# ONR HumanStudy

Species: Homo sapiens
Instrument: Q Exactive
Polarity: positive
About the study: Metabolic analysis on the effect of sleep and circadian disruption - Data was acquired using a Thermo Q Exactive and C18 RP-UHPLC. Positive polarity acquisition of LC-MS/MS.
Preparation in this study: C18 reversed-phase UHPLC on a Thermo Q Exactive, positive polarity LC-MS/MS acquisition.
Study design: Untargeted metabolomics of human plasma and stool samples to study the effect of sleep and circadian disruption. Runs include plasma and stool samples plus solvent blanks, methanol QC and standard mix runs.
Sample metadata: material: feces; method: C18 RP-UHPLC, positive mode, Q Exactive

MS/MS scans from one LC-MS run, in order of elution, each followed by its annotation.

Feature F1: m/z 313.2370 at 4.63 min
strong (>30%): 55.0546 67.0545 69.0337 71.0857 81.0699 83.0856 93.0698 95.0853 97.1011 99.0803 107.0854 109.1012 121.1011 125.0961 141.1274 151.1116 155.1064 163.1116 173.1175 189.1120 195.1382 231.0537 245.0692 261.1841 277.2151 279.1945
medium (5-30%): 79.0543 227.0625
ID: C18H33O4+; most likely C18H32O4 as [M+H]+. No structure assigned.
Peaks:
- 55.0546 C4H7+
- 67.0545 C5H7+
- 69.0337 C4H5O+
- 71.0857 C5H11+
- 79.0543 C6H7+
- 81.0699 C6H9+
- 83.0856 C6H11+
- 93.0698 C7H9+
- 95.0853 C7H11+
- 97.1011 C7H13+
- 99.0803 C6H11O+
- 107.0854 C8H11+
- 109.1012 C8H13+
- 141.1274 C9H17O+
- 151.1116 C10H15O+
- 155.1064 C9H15O2+
- 163.1116 C11H15O+
- 173.1175 C9H17O3+
- 189.1120 C9H17O4+
- 195.1382 C12H19O2+
- 261.1841 C17H25O2+
- 277.2151 C18H29O2+
- 279.1945 C17H27O3+

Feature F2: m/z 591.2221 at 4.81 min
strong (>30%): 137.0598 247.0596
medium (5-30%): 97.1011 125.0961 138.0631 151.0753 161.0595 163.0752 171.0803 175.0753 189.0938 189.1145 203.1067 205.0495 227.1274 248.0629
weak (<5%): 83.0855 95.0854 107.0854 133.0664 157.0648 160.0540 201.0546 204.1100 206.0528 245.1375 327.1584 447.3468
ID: Unassigned.

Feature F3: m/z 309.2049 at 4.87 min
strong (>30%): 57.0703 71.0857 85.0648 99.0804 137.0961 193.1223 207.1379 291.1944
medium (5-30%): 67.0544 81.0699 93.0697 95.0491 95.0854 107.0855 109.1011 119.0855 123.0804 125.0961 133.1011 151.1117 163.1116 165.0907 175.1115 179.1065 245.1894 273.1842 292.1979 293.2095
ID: The ion is C18H29O4+.
Peaks:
- 57.0703 C4H9+
- 67.0544 C5H7+
- 71.0857 C5H11+
- 81.0699 C6H9+
- 85.0648 C5H9O+
- 93.0697 C7H9+
- 95.0491 C6H7O+
- 95.0854 C7H11+
- 99.0804 C6H11O+
- 107.0855 C8H11+
- 109.1011 C8H13+
- 119.0855 C9H11+
- 133.1011 C10H13+
- 137.0961 C9H13O+
- 151.1117 C10H15O+
- 163.1116 C11H15O+
- 165.0907 C10H13O2+
- 175.1115 C12H15O+
- 179.1065 C11H15O2+
- 193.1223 C12H17O2+
- 207.1379 C13H19O2+
- 245.1894 C17H25O+
- 273.1842 C18H25O2+
- 291.1944 C18H27O3+

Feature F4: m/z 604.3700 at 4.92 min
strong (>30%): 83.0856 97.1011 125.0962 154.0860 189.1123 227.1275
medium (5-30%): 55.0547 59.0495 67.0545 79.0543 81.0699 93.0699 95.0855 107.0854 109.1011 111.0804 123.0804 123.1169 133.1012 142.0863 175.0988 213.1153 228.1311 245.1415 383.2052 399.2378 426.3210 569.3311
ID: The ion is C30H54NO11+. Likely class: Glycerolipids.
Peaks:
- 55.0547 C4H7+
- 59.0495 C3H7O+
- 67.0545 C5H7+
- 79.0543 C6H7+
- 81.0699 C6H9+
- 83.0856 C6H11+
- 93.0699 C7H9+
- 95.0855 C7H11+
- 97.1011 C7H13+
- 107.0854 C8H11+
- 109.1011 C8H13+
- 111.0804 C7H11O+
- 123.1169 C9H15+
- 133.1012 C10H13+
- 154.0860 C8H12NO2+
- 175.0988 C11H13NO+•
- 189.1123 C9H17O4+
- 213.1153 C14H15NO+•
- 227.1275 C12H19O4+
- 245.1415 C15H19NO2+•
- 383.2052 C20H31O7+
- 399.2378 C21H35O7+
- 426.3210 C24H44NO5+
- 569.3311 C30H49O10+

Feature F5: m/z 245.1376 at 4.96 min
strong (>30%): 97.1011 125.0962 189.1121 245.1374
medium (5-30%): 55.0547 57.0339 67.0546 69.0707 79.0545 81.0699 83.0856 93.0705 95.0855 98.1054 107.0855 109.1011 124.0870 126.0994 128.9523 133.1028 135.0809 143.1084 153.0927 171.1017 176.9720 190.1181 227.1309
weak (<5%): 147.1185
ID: The ion is C12H21O5+.
Peaks:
- 55.0547 C4H7+
- 57.0339 C3H5O+
- 67.0546 C5H7+
- 69.0707 C5H9+
- 79.0545 C6H7+
- 81.0699 C6H9+
- 83.0856 C6H11+
- 93.0705 C7H9+
- 95.0855 C7H11+
- 97.1011 C7H13+
- 107.0855 C8H11+
- 109.1011 C8H13+
- 135.0809 C9H11O+
- 171.1017 C9H15O3+
- 189.1121 C9H17O4+
- 245.1374 precursor

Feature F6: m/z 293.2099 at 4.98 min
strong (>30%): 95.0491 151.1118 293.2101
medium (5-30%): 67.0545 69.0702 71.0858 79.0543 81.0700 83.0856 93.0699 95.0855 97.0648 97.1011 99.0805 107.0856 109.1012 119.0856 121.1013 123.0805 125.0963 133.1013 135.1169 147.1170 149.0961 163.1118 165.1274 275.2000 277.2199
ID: The ion is C18H29O3+.
Peaks:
- 67.0545 C5H7+
- 69.0702 C5H9+
- 71.0858 C5H11+
- 79.0543 C6H7+
- 81.0700 C6H9+
- 83.0856 C6H11+
- 93.0699 C7H9+
- 95.0491 C6H7O+
- 95.0855 C7H11+
- 97.0648 C6H9O+
- 97.1011 C7H13+
- 99.0805 C6H11O+
- 107.0856 C8H11+
- 109.1012 C8H13+
- 119.0856 C9H11+
- 133.1013 C10H13+
- 135.1169 C10H15+
- 147.1170 C11H15+
- 149.0961 C10H13O+
- 151.1118 C10H15O+
- 163.1118 C11H15O+
- 165.1274 C11H17O+
- 275.2000 C18H27O2+
- 293.2101 precursor

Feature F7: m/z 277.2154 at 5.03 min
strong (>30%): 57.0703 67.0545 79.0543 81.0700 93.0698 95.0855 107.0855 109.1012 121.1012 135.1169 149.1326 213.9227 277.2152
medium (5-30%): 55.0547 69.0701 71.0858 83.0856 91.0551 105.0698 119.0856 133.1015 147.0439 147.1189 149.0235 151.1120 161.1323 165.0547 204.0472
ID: The ion is C18H29O2+. Likely class: Fatty Acyls.
Peaks:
- 55.0547 C4H7+
- 57.0703 C4H9+
- 67.0545 C5H7+
- 69.0701 C5H9+
- 71.0858 C5H11+
- 79.0543 C6H7+
- 81.0700 C6H9+
- 83.0856 C6H11+
- 91.0551 C7H7+
- 93.0698 C7H9+
- 95.0855 C7H11+
- 105.0698 C8H9+
- 107.0855 C8H11+
- 109.1012 C8H13+
- 119.0856 C9H11+
- 133.1015 C10H13+
- 135.1169 C10H15+
- 149.1326 C11H17+
- 151.1120 C10H15O+
- 161.1323 C12H17+
- 277.2152 precursor

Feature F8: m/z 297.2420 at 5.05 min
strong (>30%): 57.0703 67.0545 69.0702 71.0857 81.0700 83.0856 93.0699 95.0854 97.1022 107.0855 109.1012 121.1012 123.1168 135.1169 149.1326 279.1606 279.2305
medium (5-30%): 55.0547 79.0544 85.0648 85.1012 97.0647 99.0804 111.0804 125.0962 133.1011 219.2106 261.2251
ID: The ion is C18H33O3+.
Peaks:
- 55.0547 C4H7+
- 57.0703 C4H9+
- 67.0545 C5H7+
- 69.0702 C5H9+
- 71.0857 C5H11+
- 79.0544 C6H7+
- 81.0700 C6H9+
- 83.0856 C6H11+
- 85.0648 C5H9O+
- 85.1012 C6H13+
- 93.0699 C7H9+
- 95.0854 C7H11+
- 97.0647 C6H9O+
- 97.1022 C7H13+
- 99.0804 C6H11O+
- 107.0855 C8H11+
- 109.1012 C8H13+
- 111.0804 C7H11O+
- 123.1168 C9H15+
- 133.1011 C10H13+
- 135.1169 C10H15+
- 149.1326 C11H17+
- 219.2106 C16H27+
- 279.2305 C18H31O2+

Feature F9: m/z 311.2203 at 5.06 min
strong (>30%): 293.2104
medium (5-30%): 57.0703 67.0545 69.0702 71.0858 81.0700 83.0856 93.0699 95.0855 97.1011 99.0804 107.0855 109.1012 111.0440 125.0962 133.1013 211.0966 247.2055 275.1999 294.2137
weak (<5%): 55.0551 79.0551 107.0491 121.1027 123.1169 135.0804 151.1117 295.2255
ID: The ion is C18H31O4+.
Peaks:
- 57.0703 C4H9+
- 67.0545 C5H7+
- 69.0702 C5H9+
- 71.0858 C5H11+
- 79.0551 C6H7+
- 81.0700 C6H9+
- 83.0856 C6H11+
- 93.0699 C7H9+
- 95.0855 C7H11+
- 97.1011 C7H13+
- 99.0804 C6H11O+
- 107.0855 C8H11+
- 109.1012 C8H13+
- 111.0440 C6H7O2+
- 133.1013 C10H13+
- 151.1117 C10H15O+
- 211.0966 C11H15O4+
- 247.2055 C17H27O+
- 275.1999 C18H27O2+
- 293.2104 C18H29O3+

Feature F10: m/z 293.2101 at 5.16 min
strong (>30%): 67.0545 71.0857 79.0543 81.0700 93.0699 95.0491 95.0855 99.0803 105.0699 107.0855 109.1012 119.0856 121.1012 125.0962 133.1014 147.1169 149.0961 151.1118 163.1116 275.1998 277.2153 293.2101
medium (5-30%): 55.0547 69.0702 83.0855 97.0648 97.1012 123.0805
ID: The ion is C18H29O3+.
Peaks:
- 55.0547 C4H7+
- 67.0545 C5H7+
- 69.0702 C5H9+
- 71.0857 C5H11+
- 79.0543 C6H7+
- 81.0700 C6H9+
- 83.0855 C6H11+
- 93.0699 C7H9+
- 95.0491 C6H7O+
- 95.0855 C7H11+
- 97.0648 C6H9O+
- 97.1012 C7H13+
- 99.0803 C6H11O+
- 105.0699 C8H9+
- 107.0855 C8H11+
- 109.1012 C8H13+
- 119.0856 C9H11+
- 133.1014 C10H13+
- 147.1169 C11H15+
- 149.0961 C10H13O+
- 151.1118 C10H15O+
- 163.1116 C11H15O+
- 275.1998 C18H27O2+
- 293.2101 precursor

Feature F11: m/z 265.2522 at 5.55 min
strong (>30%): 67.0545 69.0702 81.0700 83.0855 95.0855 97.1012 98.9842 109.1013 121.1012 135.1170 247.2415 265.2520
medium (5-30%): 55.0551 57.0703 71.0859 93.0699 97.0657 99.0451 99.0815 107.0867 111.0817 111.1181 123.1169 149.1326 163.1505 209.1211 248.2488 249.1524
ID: The ion is C18H33O+. Likely class: Fatty Acyls.
Peaks:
- 55.0551 C4H7+
- 57.0703 C4H9+
- 67.0545 C5H7+
- 69.0702 C5H9+
- 71.0859 C5H11+
- 81.0700 C6H9+
- 83.0855 C6H11+
- 93.0699 C7H9+
- 95.0855 C7H11+
- 97.0657 C6H9O+
- 97.1012 C7H13+
- 99.0815 C6H11O+
- 109.1013 C8H13+
- 123.1169 C9H15+
- 135.1170 C10H15+
- 149.1326 C11H17+
- 247.2415 C18H31+
- 265.2520 precursor

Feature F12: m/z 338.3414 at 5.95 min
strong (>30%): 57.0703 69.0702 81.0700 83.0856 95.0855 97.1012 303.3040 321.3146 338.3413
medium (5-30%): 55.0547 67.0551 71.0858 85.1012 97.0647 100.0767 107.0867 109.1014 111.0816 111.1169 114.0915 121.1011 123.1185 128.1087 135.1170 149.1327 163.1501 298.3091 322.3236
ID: Lipid FA 22:1 amide (C22H43NO, [M+H]+), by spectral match. Double-bond position and branching are not determined. Belongs to fatty acid amide.
Peaks:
- 55.0547 C4H7+
- 57.0703 C4H9+
- 67.0551 C5H7+
- 69.0702 C5H9+
- 71.0858 C5H11+
- 81.0700 C6H9+
- 83.0856 C6H11+
- 85.1012 C6H13+
- 95.0855 C7H11+
- 97.0647 C6H9O+
- 97.1012 C7H13+
- 100.0767 C5H10NO+
- 107.0867 C8H11+
- 109.1014 C8H13+
- 111.0816 C7H11O+
- 111.1169 C8H15+
- 114.0915 C6H12NO+
- 135.1170 C10H15+
- 149.1327 C11H17+
- 303.3040 C22H39+
- 321.3146 C22H41O+
- 338.3413 precursor

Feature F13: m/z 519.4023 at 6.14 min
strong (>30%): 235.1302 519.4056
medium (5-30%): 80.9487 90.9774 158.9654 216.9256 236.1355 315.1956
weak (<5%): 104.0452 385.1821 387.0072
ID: No annotation.

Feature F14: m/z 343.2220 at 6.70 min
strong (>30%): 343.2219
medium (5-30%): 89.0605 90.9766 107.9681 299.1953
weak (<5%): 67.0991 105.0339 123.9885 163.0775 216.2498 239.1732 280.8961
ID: No annotation.

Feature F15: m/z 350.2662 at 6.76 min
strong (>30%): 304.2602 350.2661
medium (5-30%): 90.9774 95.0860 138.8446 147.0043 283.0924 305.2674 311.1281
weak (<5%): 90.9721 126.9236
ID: The ion is C19H37NNaO3+. This ion alone may not settle the call.
Peaks:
- 95.0860 C7H11+
- 304.2602 C18H35NNaO+
- 350.2661 precursor

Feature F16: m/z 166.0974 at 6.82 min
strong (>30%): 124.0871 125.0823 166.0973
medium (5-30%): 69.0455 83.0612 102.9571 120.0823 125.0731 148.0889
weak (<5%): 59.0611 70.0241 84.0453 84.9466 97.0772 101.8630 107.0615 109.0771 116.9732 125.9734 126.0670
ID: C8H12N3O+; most likely C8H11N3O as [M+H]+. No structure assigned.
Possible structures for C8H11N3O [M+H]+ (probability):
- N-(2,5-dimethylpyrimidin-4-yl)acetamide, CC(=O)Nc1nc(C)ncc1C (in silico), p=0.09
- CC(=O)Nc1cnc(C)nc1C (in silico), p=0.04
- CC(=O)Nc1nc(C)cnc1C (in silico), p=0.04
- something else, p=0.83
Peaks:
- 69.0455 C3H5N2+
- 83.0612 C4H7N2+
- 124.0871 C6H10N3+
- 166.0973 precursor

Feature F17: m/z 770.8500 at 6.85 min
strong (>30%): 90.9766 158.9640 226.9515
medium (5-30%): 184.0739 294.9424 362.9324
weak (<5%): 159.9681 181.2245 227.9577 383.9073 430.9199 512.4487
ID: No confident match or formula.

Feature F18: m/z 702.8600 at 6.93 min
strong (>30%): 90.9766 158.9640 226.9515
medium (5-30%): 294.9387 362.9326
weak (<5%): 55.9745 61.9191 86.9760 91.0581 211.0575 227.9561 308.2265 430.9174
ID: Unknown.

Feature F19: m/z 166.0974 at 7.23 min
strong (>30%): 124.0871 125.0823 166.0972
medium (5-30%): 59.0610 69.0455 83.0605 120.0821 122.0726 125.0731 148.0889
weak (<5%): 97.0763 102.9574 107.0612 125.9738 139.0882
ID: C8H12N3O+; most likely C8H11N3O as [M+H]+. No structure assigned.
Possible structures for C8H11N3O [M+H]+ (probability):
- N-(2,5-dimethylpyrimidin-4-yl)acetamide, CC(=O)Nc1nc(C)ncc1C (in silico), p=0.09
- CC(=O)Nc1cnc(C)nc1C (in silico), p=0.04
- CC(=O)Nc1nc(C)cnc1C (in silico), p=0.04
- something else, p=0.83
Peaks:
- 59.0610 C2H7N2+
- 69.0455 C3H5N2+
- 83.0605 C4H7N2+
- 107.0612 C6H7N2+
- 124.0871 C6H10N3+
- 166.0972 precursor
